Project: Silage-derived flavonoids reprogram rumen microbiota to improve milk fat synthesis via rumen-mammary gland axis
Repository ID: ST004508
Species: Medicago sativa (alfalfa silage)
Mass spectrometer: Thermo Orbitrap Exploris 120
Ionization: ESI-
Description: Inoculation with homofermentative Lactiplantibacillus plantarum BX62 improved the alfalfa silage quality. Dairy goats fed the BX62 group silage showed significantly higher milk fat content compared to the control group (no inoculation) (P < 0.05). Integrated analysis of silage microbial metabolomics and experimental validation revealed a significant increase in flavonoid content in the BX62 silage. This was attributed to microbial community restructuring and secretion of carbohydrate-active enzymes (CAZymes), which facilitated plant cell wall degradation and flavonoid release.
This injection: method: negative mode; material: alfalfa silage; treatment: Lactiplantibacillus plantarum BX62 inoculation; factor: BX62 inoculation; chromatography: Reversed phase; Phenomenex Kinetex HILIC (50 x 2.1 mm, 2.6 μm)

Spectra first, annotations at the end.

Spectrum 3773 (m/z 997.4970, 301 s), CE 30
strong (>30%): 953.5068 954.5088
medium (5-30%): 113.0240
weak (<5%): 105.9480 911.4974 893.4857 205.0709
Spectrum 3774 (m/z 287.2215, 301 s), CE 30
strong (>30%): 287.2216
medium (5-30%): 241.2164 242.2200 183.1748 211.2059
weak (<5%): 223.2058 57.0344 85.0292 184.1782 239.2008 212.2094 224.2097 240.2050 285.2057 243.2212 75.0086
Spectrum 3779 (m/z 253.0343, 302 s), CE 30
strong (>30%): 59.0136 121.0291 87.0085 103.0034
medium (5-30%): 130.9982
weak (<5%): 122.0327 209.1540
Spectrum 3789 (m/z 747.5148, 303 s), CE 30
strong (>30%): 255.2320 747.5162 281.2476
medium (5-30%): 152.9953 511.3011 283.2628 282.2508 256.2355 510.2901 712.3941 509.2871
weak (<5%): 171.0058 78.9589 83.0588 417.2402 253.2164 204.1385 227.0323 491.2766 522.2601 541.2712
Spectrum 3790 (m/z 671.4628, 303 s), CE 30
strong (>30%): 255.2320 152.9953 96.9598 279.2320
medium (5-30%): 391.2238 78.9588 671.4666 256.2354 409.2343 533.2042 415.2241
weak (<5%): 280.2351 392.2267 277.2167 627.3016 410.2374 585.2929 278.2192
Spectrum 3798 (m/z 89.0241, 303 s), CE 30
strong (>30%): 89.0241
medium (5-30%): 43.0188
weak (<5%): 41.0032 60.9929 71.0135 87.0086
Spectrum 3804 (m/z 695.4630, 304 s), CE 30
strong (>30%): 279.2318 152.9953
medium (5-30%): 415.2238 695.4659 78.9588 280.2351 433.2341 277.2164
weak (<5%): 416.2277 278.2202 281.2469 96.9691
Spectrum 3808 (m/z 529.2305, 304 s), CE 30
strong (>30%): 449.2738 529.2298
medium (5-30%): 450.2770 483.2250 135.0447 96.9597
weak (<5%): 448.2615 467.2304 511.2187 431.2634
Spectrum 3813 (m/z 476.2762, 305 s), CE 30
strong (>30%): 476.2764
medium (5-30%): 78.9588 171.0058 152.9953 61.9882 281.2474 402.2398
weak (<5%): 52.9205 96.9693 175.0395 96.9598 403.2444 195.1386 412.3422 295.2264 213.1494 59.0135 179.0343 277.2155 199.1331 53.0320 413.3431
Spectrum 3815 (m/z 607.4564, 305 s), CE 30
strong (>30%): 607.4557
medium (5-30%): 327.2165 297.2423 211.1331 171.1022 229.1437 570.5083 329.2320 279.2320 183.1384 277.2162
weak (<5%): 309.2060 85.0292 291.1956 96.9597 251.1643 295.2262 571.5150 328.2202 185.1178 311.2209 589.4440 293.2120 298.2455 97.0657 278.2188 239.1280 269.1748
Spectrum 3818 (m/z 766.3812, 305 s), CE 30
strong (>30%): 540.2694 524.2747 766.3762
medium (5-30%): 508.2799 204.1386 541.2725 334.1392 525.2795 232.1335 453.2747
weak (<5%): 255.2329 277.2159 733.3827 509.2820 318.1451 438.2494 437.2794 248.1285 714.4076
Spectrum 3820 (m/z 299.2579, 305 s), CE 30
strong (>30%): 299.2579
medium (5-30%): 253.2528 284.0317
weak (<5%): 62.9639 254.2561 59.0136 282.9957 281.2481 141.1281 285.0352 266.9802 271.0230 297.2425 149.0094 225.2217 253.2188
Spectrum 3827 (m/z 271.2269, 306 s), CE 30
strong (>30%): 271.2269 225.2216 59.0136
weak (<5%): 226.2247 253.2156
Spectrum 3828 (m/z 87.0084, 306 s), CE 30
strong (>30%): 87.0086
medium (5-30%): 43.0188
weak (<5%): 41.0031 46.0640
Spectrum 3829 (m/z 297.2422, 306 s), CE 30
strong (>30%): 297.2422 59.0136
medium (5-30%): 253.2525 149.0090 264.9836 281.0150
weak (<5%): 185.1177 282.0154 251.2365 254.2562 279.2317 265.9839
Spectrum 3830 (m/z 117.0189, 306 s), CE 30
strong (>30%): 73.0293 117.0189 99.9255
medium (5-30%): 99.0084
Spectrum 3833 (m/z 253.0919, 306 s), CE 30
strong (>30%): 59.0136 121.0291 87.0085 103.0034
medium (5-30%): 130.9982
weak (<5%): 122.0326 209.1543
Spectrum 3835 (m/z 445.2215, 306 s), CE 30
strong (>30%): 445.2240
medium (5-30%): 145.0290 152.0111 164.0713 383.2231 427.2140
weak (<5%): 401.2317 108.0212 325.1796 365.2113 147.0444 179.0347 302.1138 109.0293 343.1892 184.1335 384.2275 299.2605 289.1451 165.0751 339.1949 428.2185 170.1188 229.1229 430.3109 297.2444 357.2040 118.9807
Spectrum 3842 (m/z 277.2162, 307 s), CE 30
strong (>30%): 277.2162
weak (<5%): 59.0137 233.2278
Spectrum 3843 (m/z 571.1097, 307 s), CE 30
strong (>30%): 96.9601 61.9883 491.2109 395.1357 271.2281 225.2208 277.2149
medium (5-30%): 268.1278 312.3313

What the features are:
3773 (997.4970): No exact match. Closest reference: 3-(4'O-Malonyl)Rha(1-2)Gal(1-2)GluA-Soyasaponenol B( NMR), CC1OC(OC2C(OC3C(OC4CCC5(C)C(CCC6(C)C5CC=C5C7CC(C)(C)CC(O)C7(C)CCC56C)C4(C)CO)OC(C(=O)O)C(O)C3O)OC(CO)C(O)C2O)C(O)C(O)C1OC(=O)CC(=O)O ([M-H]- 1027.5119), shifted by -30.0106 (-CH2O). That gives C50H78O20 ([M-H]-). The link is tentative.
Annotated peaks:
113.0240 C5H5O3-
205.0709 C8H13O6-
893.4857 C47H73O16-
911.4974 C47H75O17- loss of C3H2O3
953.5068 C49H77O18- loss of CO2
3774 (287.2215): Composition C16H31O4-; not identified further. Likely class: Fatty Acyls.
Annotated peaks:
57.0344 C3H5O-
85.0292 C4H5O2-
183.1748 C12H23O-
211.2059 C14H27O- loss of C2H4O3
223.2058 C15H27O- loss of CH2O2 + H2O
239.2008 C15H27O2- loss of CH4O2
241.2164 C15H29O2- loss of CH2O2
287.2216 C16H31O4- (precursor)
3779 (253.0343): Composition C11H9O7-; not identified further.
Annotated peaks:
59.0136 C2H3O2-
87.0085 C3H3O3-
103.0034 C3H3O4-
121.0291 C7H5O2-
130.9982 C4H3O5-
3789 (747.5148): PG 16:0_18:1, C40H77O10P, [M-H]-; phosphatidylglycerol (or its isomer BMP) by its class-specific fragments.
Annotated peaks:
152.9953 C3H6O5P-
255.2320 C16H31O2-
281.2476 C18H33O2-
283.2628 C18H35O2-
509.2871 C24H46O9P-
511.3011 C24H48O9P-
747.5162 C40H76O10P- (precursor)
3790 (671.4628): Level 3: PA 16:0_18:2 | C37H69O8P | [M-H]-.
Annotated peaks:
78.9588 O3P-
152.9953 C3H6O5P-
255.2320 C16H31O2-
279.2320 C18H31O2-
391.2238 C19H36O6P-
409.2343 C19H38O7P-
415.2241 C21H36O6P-
671.4666 C37H68O8P- (precursor)
3798 (89.0241): Composition C3H5O3-; not identified further. May be an in-source fragment.
Annotated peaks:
41.0032 C2HO- loss of CH4O2
43.0188 C2H3O- loss of CH2O2
60.9929 CHO3- loss of C2H4
71.0135 C3H3O2- loss of H2O
89.0241 C3H5O3- (precursor)
3804 (695.4630): Level 3: PA 18:2_18:2 | C39H69O8P | [M-H]-.
Annotated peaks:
78.9588 O3P-
152.9953 C3H6O5P-
277.2164 C18H29O2-
279.2318 C18H31O2-
415.2238 C21H36O6P-
433.2341 C21H38O7P-
695.4659 C39H68O8P- (precursor)
3808 (529.2305): Composition C22H41O12S-; not identified further.
Annotated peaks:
96.9597 HO4S-
135.0447 C8H7O2-
449.2738 C22H41O9- loss of SO3
483.2250 C21H39O10S- loss of CH2O2
529.2298 C22H41O12S- (precursor)
3813 (476.2762): Composition C23H43NO7P-; not identified further.
Annotated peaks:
78.9588 O3P-
96.9693 H2O4P-
152.9953 C3H6O5P-
171.0058 C3H8O6P-
175.0395 C10H7O3-
281.2474 C18H33O2-
402.2398 C20H37NO5P- loss of C3H6O2
476.2764 C23H43NO7P- (precursor)
3815 (607.4564): Tentative composition C36H63O7-.
Annotated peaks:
85.0292 C4H5O2-
97.0657 C6H9O-
171.1022 C9H15O3-
183.1384 C11H19O2-
185.1178 C10H17O3-
211.1331 C12H19O3-
229.1437 C12H21O4-
239.1280 C13H19O4-
251.1643 C15H23O3-
269.1748 C15H25O4-
277.2162 C18H29O2-
279.2320 C18H31O2-
291.1956 C18H27O3-
293.2120 C18H29O3-
295.2262 C18H31O3-
297.2423 C18H33O3-
309.2060 C18H29O4-
311.2209 C18H31O4-
327.2165 C18H31O5-
329.2320 C18H33O5-
589.4440 C36H61O6- loss of H2O
607.4557 C36H63O7- (precursor)
3818 (766.3812): Not annotated.
3820 (299.2579): Composition C18H35O3-; not identified further.
Annotated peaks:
59.0136 C2H3O2-
141.1281 C9H17O-
225.2217 C15H29O- loss of C3H6O2
253.2528 C17H33O- loss of CH2O2
281.2481 C18H33O2- loss of H2O
299.2579 C18H35O3- (precursor)
3827 (271.2269): Composition C16H31O3-; not identified further.
Annotated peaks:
59.0136 C2H3O2-
225.2216 C15H29O- loss of CH2O2
271.2269 C16H31O3- (precursor)
3828 (87.0084): Composition C3H3O3-; not identified further. May be an in-source fragment.
Annotated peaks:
41.0031 C2HO- loss of CH2O2
43.0188 C2H3O- loss of CO2
87.0086 C3H3O3- (precursor)
3829 (297.2422): Composition C18H33O3-; not identified further.
Annotated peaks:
59.0136 C2H3O2-
185.1177 C10H17O3-
251.2365 C17H31O- loss of CH2O2
253.2525 C17H33O- loss of CO2
297.2422 C18H33O3- (precursor)
3830 (117.0189): C4H5O4-; most likely C4H6O4 as [M-H]-. No structure assigned.
Chance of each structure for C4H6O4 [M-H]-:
Succinic acid, O=C(O)CCC(=O)O: 38%
something else: 62%
Annotated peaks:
73.0293 C3H5O2- loss of CO2
99.0084 C4H3O3- loss of H2O
117.0189 C4H5O4- (precursor)
3833 (253.0919): Composition C9H17O8-; not identified further.
Chance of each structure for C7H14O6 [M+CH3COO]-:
Quebrachitol, COC1C(O)C(O)C(O)C(O)C1O: 10%
Methyl beta-galactoside, COC1OC(CO)C(O)C(O)C1O: 4%
something else: 86%
Annotated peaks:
59.0136 C2H3O2-
87.0085 C3H3O3-
103.0034 C3H3O4-
121.0291 C7H5O2-
130.9982 C4H3O5-
3835 (445.2215): C25H33O7-; most likely C25H34O7 as [M-H]-. No structure assigned.
Annotated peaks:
108.0212 C6H4O2-•
109.0293 C6H5O2-
145.0290 C9H5O2-
147.0444 C9H7O2-
152.0111 C7H4O4-•
179.0347 C9H7O4-
229.1229 C15H17O2-
325.1796 C21H25O3-
339.1949 C22H27O3-
365.2113 C24H29O3- loss of CH4O4
401.2317 C24H33O5- loss of CO2
445.2240 C25H33O7- (precursor)
3842 (277.2162): Composition C18H29O2-; not identified further. May be an in-source fragment.
Annotated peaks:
59.0137 C2H3O2-
277.2162 C18H29O2- (precursor)
3843 (571.1097): No confident match or formula.
